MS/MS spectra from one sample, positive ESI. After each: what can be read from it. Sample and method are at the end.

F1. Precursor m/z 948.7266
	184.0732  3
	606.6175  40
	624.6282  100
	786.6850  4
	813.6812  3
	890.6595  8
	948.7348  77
Ion C52H102NO13+, likely [M+H]+ of C52H101NO13; structure open. Confidence 1.00. Retention time: 7.9 min.
Peak formulas, by exact mass: 948.7348: C52H102NO13+ precursor; 890.6595: C48H92NO13+ (loss of C4H10); 624.6282: C40H82NO3+; 606.6175: C40H80NO2+

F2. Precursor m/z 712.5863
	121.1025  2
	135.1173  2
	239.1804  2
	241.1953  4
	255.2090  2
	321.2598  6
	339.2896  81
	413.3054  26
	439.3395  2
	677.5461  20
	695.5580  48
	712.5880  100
[M+NH4]+ of DG 18:1_24:6, C45H74O5 (rule-based lipid annotation). Retention time: 7.9 min.
Peak formulas, by exact mass: 712.5880: C45H78NO5+ precursor; 695.5580: C45H75O5+ (loss of NH3); 413.3054: C27H41O3+; 339.2896: C21H39O3+; 321.2598: C24H33+; 241.1953: C18H25+

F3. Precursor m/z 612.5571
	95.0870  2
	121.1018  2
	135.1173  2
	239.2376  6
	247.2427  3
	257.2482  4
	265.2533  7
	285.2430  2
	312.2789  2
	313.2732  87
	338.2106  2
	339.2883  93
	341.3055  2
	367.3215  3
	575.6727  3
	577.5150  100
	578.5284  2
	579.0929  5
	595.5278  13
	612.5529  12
Head-group and chain ions give diacylglycerol: DG 16:0_18:1, C37H70O5, [M+NH4]+. Double-bond positions are not determined. Retention time: 8.0 min.
Peak formulas, by exact mass: 612.5529: C37H74NO5+ precursor; 595.5278: C37H71O5+ (loss of NH3); 339.2883: C21H39O3+; 313.2732: C19H37O3+; 265.2533: C18H33O+; 257.2482: C16H33O2+; 239.2376: C16H31O+

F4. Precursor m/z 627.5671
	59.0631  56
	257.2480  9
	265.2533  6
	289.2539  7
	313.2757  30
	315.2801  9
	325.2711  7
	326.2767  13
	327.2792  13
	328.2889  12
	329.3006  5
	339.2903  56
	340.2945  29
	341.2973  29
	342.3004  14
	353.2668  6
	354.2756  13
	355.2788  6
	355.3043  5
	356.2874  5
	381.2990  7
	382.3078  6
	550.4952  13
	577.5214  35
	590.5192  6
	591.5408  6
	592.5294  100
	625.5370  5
Ion formula C37H75N2O5+; adduct and structure open. Another ion of the same compound would help confirm this. Confidence 0.96. Retention time: 8.0 min.
Peak formulas, by exact mass: 592.5294: C37H70NO4+ (loss of H2O + NH3); 341.2973: C23H37N2+; 339.2903: C21H39O3+; 328.2889: C22H36N2+•; 327.2792: C22H35N2+; 313.2757: C19H37O3+; 289.2539: C20H33O+; 265.2533: C18H33O+; 257.2480: C16H33O2+

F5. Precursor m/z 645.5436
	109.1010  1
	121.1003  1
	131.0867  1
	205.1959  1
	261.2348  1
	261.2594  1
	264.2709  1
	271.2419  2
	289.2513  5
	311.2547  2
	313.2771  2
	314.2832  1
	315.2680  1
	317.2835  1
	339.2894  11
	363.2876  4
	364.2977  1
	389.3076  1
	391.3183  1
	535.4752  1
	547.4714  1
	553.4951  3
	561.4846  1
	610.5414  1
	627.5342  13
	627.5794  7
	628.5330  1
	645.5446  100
Ion C41H73O5+, likely [M+H]+ of C41H72O5; structure open. Confidence 0.95. Retention time: 8.0 min.
Peak formulas, by exact mass: 645.5446: C41H73O5+ precursor; 627.5342: C41H71O4+ (loss of H2O); 553.4951: C38H65O2+ (loss of C3H8O3); 547.4714: C35H63O4+ (loss of C6H10O); 535.4752: C34H63O4+; 389.3076: C25H41O3+; 363.2876: C23H39O3+; 339.2894: C21H39O3+; 317.2835: C22H37O+; 315.2680: C22H35O+; 289.2513: C20H33O+; 271.2419: C20H31+; 261.2594: C19H33+; 205.1959: C15H25+; 131.0867: C10H11+; 121.1003: C9H13+; 109.1010: C8H13+

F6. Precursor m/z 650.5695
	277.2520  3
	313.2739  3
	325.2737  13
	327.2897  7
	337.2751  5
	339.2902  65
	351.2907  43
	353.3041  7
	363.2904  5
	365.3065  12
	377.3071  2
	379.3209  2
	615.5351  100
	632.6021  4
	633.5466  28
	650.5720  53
[M+NH4]+ of DG 18:1_19:2, C40H72O5 (rule-based lipid annotation). Retention time: 8.0 min.
Peak formulas, by exact mass: 650.5720: C40H76NO5+ precursor; 633.5466: C40H73O5+ (loss of NH3); 615.5351: C40H71O4+ (loss of H2O + NH3); 365.3065: C23H41O3+; 363.2904: C23H39O3+; 353.3041: C22H41O3+; 351.2907: C22H39O3+; 339.2902: C21H39O3+; 337.2751: C21H37O3+; 327.2897: C20H39O3+; 325.2737: C20H37O3+

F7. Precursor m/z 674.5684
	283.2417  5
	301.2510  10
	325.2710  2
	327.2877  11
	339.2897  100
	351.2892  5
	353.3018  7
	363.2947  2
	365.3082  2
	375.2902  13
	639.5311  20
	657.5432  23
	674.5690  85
Fragments are those of a diacylglycerol. Mass fits DG 18:1_21:4, C42H72O5, as [M+NH4]+. Retention time: 8.0 min.
Peak formulas, by exact mass: 674.5690: C42H76NO5+ precursor; 657.5432: C42H73O5+ (loss of NH3); 375.2902: C24H39O3+; 351.2892: C22H39O3+; 339.2897: C21H39O3+; 327.2877: C20H39O3+; 283.2417: C21H31+

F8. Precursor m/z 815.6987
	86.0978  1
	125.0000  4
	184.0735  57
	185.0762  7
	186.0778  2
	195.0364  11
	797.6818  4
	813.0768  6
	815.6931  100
Level 3: SM 42:1;O2 | C47H95N2O6P | [M+H]+. Retention time: 8.1 min.
Peak formulas, by exact mass: 815.6931: C47H96N2O6P+ precursor; 184.0735: C5H15NO4P+; 125.0000: C2H6O4P+

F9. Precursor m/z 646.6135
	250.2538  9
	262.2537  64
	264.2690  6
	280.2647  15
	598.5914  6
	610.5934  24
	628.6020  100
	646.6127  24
Ion C42H80NO3+, likely [M+H]+ of C42H79NO3; structure open. Confidence 0.99. Retention time: 8.1 min.
Peak formulas, by exact mass: 646.6127: C42H80NO3+ precursor; 628.6020: C42H78NO2+ (loss of H2O); 610.5934: C42H76NO+ (loss of 2 H2O); 598.5914: C41H76NO+ (loss of CH4O2); 280.2647: C18H34NO+; 264.2690: C18H34N+; 262.2537: C18H32N+; 250.2538: C17H32N+

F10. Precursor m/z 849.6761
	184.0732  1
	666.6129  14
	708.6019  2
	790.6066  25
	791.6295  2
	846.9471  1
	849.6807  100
[M+Na]+ of SM 43:2;O2, C48H95N2O6P. Confidence 0.99. Retention time: 8.2 min.
Peak formulas, by exact mass: 849.6807: C48H95N2NaO6P+ precursor; 791.6295: C46H89NaO6P+ (loss of C2H6N2); 790.6066: C45H86NNaO6P+ (loss of C3H9N)

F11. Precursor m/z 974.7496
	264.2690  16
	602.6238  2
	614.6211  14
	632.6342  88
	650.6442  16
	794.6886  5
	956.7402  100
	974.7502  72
Ion C54H104NO13+, likely [M+H]+ of C54H103NO13; structure open. Class: Sphingolipids. Confidence 1.00. Retention time: 8.2 min.
Peak formulas, by exact mass: 974.7502: C54H104NO13+ precursor; 956.7402: C54H102NO12+ (loss of H2O); 794.6886: C48H92NO7+; 650.6442: C42H84NO3+; 632.6342: C42H82NO2+; 614.6211: C42H80NO+; 264.2690: C18H34N+

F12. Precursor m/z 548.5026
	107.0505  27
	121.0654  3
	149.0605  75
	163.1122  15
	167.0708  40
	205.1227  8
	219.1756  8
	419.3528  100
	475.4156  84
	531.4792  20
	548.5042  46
Ion formula C35H66NO3+; adduct and structure open. Confidence 1.00. Retention time: 8.2 min.
Peak formulas, by exact mass: 548.5042: C35H66NO3+ precursor; 531.4792: C35H63O3+ (loss of NH3); 475.4156: C31H55O3+ (loss of C4H11N); 419.3528: C27H47O3+; 219.1756: C15H23O+; 205.1227: C13H17O2+; 167.0708: C9H11O3+; 163.1122: C11H15O+; 149.0605: C9H9O2+

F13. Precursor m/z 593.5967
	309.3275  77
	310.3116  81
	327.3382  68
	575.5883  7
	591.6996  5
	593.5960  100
Ion formula C38H77N2O2+; adduct and structure open. Confidence 1.00. Retention time: 8.2 min.
Peak formulas, by exact mass: 593.5960: C38H77N2O2+ precursor; 575.5883: C38H75N2O+ (loss of H2O); 327.3382: C20H43N2O+; 310.3116: C20H40NO+; 309.3275: C20H41N2+

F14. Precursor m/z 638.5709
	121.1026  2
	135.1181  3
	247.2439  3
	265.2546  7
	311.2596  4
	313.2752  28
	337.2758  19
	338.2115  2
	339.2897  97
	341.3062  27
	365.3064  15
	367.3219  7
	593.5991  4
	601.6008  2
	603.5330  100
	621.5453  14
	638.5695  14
DG 18:1_18:1, C39H72O5, [M+NH4]+; diacylglycerol by its class-specific fragments. Retention time: 8.2 min.
Peak formulas, by exact mass: 638.5695: C39H76NO5+ precursor; 621.5453: C39H73O5+ (loss of NH3); 603.5330: C39H71O4+ (loss of H2O + NH3); 367.3219: C23H43O3+; 365.3064: C23H41O3+; 341.3062: C21H41O3+; 339.2897: C21H39O3+; 337.2758: C21H37O3+; 313.2752: C19H37O3+; 265.2546: C18H33O+

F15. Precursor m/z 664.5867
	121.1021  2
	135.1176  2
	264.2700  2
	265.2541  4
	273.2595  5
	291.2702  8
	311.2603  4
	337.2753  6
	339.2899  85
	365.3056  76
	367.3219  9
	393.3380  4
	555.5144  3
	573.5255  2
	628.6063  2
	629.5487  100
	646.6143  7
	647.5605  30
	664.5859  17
diacylglycerol; DG 18:1_20:2; C41H74O5; [M+NH4]+. Double-bond positions are not determined. Retention time: 8.2 min.
Peak formulas, by exact mass: 664.5859: C41H78NO5+ precursor; 647.5605: C41H75O5+ (loss of NH3); 629.5487: C41H73O4+ (loss of H2O + NH3); 393.3380: C25H45O3+; 367.3219: C23H43O3+; 365.3056: C23H41O3+; 339.2899: C21H39O3+; 337.2753: C21H37O3+; 291.2702: C20H35O+; 273.2595: C20H33+; 265.2541: C18H33O+

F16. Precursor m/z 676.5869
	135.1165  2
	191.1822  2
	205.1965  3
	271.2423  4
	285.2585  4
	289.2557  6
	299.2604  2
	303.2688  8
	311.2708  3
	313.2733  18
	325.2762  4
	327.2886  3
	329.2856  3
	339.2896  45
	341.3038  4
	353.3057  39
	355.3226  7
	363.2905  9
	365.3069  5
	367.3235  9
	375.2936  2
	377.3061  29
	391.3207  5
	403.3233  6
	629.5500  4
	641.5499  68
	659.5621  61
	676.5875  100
Level 3: DG 39:4 | C42H74O5 | [M+NH4]+. Retention time: 8.2 min.
Peak formulas, by exact mass: 676.5875: C42H78NO5+ precursor; 659.5621: C42H75O5+ (loss of NH3); 641.5499: C42H73O4+ (loss of H2O + NH3); 629.5500: C41H73O4+ (loss of CH5NO); 403.3233: C26H43O3+; 391.3207: C25H43O3+; 377.3061: C24H41O3+; 367.3235: C26H41N+•; 365.3069: C23H41O3+; 363.2905: C23H39O3+; 355.3226: C22H43O3+; 353.3057: C22H41O3+; 341.3038: C21H41O3+; 339.2896: C21H39O3+; 329.2856: C23H37O+; 327.2886: C20H39O3+; 313.2733: C19H37O3+; 303.2688: C21H35O+; 285.2585: C21H33+; 271.2423: C20H31+

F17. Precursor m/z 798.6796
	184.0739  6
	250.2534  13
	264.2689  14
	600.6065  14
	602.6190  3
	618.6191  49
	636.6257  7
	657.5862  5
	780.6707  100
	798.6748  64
Ion C47H92NO8+; neutral C47H91NO8, RDBE 3; structure open. Retention time: 8.2 min.
Peak formulas, by exact mass: 798.6748: C47H92NO8+ precursor; 780.6707: C47H90NO7+ (loss of H2O); 636.6257: C41H82NO3+; 618.6191: C41H80NO2+; 600.6065: C41H78NO+; 264.2689: C18H34N+; 250.2534: C17H32N+

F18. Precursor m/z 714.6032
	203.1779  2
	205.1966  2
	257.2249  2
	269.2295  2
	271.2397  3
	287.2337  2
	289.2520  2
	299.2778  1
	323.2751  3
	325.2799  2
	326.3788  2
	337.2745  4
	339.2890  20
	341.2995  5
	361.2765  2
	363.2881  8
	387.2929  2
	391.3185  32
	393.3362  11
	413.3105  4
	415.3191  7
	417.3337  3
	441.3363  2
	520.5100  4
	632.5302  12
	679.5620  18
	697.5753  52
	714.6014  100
[M+NH4]+ of DG 42:6, C45H76O5 (rule-based lipid annotation). Retention time: 8.3 min.
Peak formulas, by exact mass: 714.6014: C45H80NO5+ precursor; 697.5753: C45H77O5+ (loss of NH3); 520.5100: C34H66NO2+; 415.3191: C27H43O3+; 393.3362: C25H45O3+; 363.2881: C23H39O3+; 339.2890: C21H39O3+; 337.2745: C21H37O3+; 323.2751: C24H35+

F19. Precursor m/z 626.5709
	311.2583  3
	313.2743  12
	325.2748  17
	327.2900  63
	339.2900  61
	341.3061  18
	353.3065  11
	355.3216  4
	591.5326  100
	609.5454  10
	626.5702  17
Level 3: DG 17:0_18:1 | C38H72O5 | [M+NH4]+. Retention time: 8.3 min.
Peak formulas, by exact mass: 626.5702: C38H76NO5+ precursor; 609.5454: C38H73O5+ (loss of NH3); 591.5326: C38H71O4+ (loss of H2O + NH3); 355.3216: C22H43O3+; 353.3065: C22H41O3+; 341.3061: C21H41O3+; 339.2900: C21H39O3+; 327.2900: C20H39O3+; 325.2748: C20H37O3+; 313.2743: C19H37O3+

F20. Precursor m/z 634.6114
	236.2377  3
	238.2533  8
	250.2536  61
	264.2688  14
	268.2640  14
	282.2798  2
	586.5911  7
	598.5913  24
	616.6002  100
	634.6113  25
Ion formula C41H80NO3+; adduct and structure open. Confidence 1.00. Retention time: 8.3 min.
Peak formulas, by exact mass: 634.6113: C41H80NO3+ precursor; 616.6002: C41H78NO2+ (loss of H2O); 598.5913: C41H76NO+ (loss of 2 H2O); 586.5911: C40H76NO+ (loss of CH4O2); 268.2640: C17H34NO+; 264.2688: C18H34N+; 250.2536: C17H32N+; 238.2533: C16H32N+

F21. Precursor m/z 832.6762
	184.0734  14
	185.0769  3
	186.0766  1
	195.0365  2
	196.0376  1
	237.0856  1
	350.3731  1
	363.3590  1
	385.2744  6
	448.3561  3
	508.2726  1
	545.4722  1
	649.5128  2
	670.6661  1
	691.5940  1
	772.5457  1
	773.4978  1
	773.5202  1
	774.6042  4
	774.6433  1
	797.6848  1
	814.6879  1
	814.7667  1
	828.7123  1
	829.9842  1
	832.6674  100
PC 39:0, C47H94NO8P, [M+H]+; phosphatidylcholine by its class-specific fragments. Retention time: 8.3 min.
Peak formulas, by exact mass: 774.6042: C43H85NO8P+ (loss of C4H10); 545.4722: C32H66O4P+; 385.2744: C25H37O3+; 184.0734: C5H15NO4P+

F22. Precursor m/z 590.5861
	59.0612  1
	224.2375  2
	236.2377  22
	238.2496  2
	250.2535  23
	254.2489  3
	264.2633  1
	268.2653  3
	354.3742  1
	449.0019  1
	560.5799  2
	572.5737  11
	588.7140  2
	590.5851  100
Ion formula C39H76NO2+; adduct and structure open. Confidence 0.99. Retention time: 8.3 min.
Peak formulas, by exact mass: 590.5851: C39H76NO2+ precursor; 572.5737: C39H74NO+ (loss of H2O); 560.5799: C38H74NO+ (loss of CH2O); 268.2653: C17H34NO+; 254.2489: C16H32NO+; 250.2535: C17H32N+; 236.2377: C16H30N+; 224.2375: C15H30N+

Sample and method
Organism: Homo sapiens
Method: positive mode QTOF
Strain: HepG2
Material: cultured liver cells
Title: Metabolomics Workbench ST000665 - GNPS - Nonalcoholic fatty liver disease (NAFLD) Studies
Tags: Metabolomics Workbench, ST000665, MS analysis
MassIVE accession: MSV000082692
